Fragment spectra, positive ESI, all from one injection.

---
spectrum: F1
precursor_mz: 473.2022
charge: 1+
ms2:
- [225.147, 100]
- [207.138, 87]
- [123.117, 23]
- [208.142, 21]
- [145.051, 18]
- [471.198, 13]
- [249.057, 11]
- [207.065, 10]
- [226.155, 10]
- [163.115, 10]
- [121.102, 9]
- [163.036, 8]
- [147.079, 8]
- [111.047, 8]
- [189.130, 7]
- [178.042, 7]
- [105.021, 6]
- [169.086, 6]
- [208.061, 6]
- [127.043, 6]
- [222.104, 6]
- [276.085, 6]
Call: Peaks explained: 225.147 C13H21O3+, 207.138 C13H19O2+, 123.117 C9H15+. Ion C22H33O11+, likely [M+H]+ of C22H32O11; structure open. Estimated probability 0.91. Retention time: 2.2 min.

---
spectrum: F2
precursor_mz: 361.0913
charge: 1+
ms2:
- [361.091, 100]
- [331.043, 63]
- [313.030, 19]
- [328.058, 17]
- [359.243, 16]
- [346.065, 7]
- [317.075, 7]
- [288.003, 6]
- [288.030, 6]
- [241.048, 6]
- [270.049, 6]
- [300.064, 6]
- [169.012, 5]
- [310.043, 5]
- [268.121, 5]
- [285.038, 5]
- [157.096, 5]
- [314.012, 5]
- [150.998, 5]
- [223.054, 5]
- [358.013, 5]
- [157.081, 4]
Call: Ion C18H17O8+, likely [M+H]+ of C18H16O8; structure open. Class: Flavonoids. Estimated probability 0.93. Retention time: 4.5 min.
Possible structures for C18H16O8 [M+H]+ (probability): 0.11 Sideritoflavone, COc1c(OC)c(O)c2c(=O)cc(-c3ccc(O)c(O)c3)oc2c1OC; 0.06 Thymonin, COc1cc(-c2cc(=O)c3c(O)c(O)c(OC)c(OC)c3o2)ccc1O; 0.04 Acerosin, COc1ccc(-c2cc(=O)c3c(O)c(OC)c(O)c(OC)c3o2)cc1O; 0.03 Sudachitin, COc1cc(-c2cc(=O)c3c(O)c(OC)c(O)c(OC)c3o2)ccc1O; 0.03 COc1c(O)c(OC)c2c(=O)cc(-c3ccc(O)c(O)c3)oc2c1OC; 0.73 not listed

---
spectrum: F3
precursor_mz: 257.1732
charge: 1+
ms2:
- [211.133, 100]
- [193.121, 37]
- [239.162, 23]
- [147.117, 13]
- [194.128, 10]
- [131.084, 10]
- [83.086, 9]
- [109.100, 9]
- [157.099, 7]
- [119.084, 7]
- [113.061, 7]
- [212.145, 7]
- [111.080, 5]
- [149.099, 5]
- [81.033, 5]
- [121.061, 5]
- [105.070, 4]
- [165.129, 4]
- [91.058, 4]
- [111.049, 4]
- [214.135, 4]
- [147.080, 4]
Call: Assigned ions: 239.162 C14H23O3+, 211.133 C12H19O3+, 193.121 C12H17O2+. Ion formula probably C14H25O4+. Estimated probability 0.55. Retention time: 5.0 min.

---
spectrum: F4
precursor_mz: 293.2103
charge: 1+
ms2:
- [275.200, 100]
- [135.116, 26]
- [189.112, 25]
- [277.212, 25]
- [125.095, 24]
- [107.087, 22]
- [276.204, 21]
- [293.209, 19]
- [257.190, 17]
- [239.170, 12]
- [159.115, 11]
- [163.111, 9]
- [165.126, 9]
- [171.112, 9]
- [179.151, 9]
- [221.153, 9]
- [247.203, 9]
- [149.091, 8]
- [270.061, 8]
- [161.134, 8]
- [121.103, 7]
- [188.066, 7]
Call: The ion is C18H29O3+. Estimated probability 0.94. Retention time: 5.8 min.

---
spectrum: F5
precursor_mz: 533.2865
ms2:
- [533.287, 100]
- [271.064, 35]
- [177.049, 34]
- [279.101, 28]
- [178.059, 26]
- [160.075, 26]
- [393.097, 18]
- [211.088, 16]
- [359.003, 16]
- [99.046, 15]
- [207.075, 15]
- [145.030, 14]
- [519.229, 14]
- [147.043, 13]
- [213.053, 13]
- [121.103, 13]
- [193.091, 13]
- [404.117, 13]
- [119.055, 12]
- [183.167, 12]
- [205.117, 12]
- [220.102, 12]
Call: Unknown. Retention time: 2.7 min.

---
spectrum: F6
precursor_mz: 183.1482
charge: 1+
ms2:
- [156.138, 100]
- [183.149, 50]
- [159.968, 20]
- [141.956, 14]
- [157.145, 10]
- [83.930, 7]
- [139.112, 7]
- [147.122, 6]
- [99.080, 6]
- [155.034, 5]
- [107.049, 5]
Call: Ion C10H19N2O+, likely [M+H]+ of C10H18N2O; structure open. Estimated probability 0.95. Retention time: 2.9 min.

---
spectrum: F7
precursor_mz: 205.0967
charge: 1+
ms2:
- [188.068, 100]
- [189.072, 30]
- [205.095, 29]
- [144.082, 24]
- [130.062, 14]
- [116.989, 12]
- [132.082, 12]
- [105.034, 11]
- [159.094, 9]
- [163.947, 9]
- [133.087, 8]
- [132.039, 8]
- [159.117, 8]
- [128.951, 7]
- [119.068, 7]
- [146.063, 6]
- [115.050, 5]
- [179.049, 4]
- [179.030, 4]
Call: Assigned ions: 188.068 C11H10NO2+, 132.082 C9H10N+, 115.050 C4H7N2O2+, 105.034 C7H5O+. Ion C11H13N2O2+, likely [M+H]+ of C11H12N2O2; structure open. Estimated probability 0.92. Retention time: 1.2 min.
Possible structures for C11H12N2O2 [M+H]+ (probability): 0.13 Tryptophan, NC(Cc1c[nH]c2ccccc12)C(=O)O; 0.04 2-(1H-indol-3-ylmethylamino)acetic acid, O=C(O)CNCc1c[nH]c2ccccc12; 0.83 not listed

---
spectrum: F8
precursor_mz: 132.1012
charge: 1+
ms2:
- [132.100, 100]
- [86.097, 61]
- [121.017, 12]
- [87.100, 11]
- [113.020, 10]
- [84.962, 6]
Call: Ion C6H14NO2+, likely [M+H]+ of C6H13NO2; structure open. Class: Carboxylic acids and derivatives. Estimated probability 0.92. Retention time: 0.4 min.
Possible structures for C6H13NO2 [M+H]+ (probability): 0.27 Leucine, CC(C)CC(N)C(=O)O; 0.03 Isoleucine, CCC(C)C(N)C(=O)O; 0.70 not listed

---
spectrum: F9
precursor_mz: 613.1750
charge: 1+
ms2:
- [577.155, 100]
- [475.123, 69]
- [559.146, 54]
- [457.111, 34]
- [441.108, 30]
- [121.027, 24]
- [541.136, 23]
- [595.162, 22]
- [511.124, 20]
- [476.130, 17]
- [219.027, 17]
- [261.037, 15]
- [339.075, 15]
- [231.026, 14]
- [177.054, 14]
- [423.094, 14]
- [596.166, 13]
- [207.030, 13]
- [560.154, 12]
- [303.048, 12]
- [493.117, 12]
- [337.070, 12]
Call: Ion C27H33O16+, likely [M+H]+ of C27H32O16; structure open. Estimated probability 0.96. Retention time: 1.5 min.
Possible structures for C27H32O16 [M+H]+ (probability): 0.15 O=C(CC(=O)c1c(O)c(C2OC(CO)C(O)C(O)C2O)c(O)c(C2OC(CO)C(O)C(O)C2O)c1O)c1ccc(O)cc1; 0.10 O=C1CC(O)(c2ccc(O)cc2)Oc2c1c(O)c(C1OC(CO)C(O)C(O)C1O)c(O)c2C1OC(CO)C(O)C(O)C1O; 0.75 not listed

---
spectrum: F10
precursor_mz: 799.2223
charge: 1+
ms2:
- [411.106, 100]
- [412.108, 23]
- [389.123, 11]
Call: The ion is C40H40NaO16+. Estimated probability 0.98. Retention time: 6.0 min.

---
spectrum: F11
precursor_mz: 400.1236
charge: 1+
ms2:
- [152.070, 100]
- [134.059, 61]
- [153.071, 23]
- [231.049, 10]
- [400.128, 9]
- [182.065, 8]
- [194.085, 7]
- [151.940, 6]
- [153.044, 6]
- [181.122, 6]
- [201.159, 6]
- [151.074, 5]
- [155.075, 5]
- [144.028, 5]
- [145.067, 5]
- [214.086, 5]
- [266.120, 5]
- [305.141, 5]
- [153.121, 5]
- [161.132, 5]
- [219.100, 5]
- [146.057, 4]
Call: Ion C17H22NO10+, likely [M+H]+ of C17H21NO10; structure open. Estimated probability 0.91. Retention time: 2.9 min.
Possible structures for C17H21NO10 [M+H]+ (probability): 0.14 CNc1ccccc1C(=O)OC1OC(COC(=O)CC(=O)O)C(O)C(O)C1O (in silico); 0.86 not listed

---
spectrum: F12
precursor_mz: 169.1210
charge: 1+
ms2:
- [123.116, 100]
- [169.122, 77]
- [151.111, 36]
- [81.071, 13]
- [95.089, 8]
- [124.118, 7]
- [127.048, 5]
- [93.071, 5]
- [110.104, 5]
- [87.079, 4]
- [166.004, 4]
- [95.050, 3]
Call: Assigned ions: 151.111 C10H15O+, 123.116 C9H15+. The ion is C10H17O2+. Estimated probability 1.00. Retention time: 5.3 min.

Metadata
Organism: Citrus sinensis
Acquired on: maXis 4G
Material: leaf
Extract: ethanol (100%)
Title: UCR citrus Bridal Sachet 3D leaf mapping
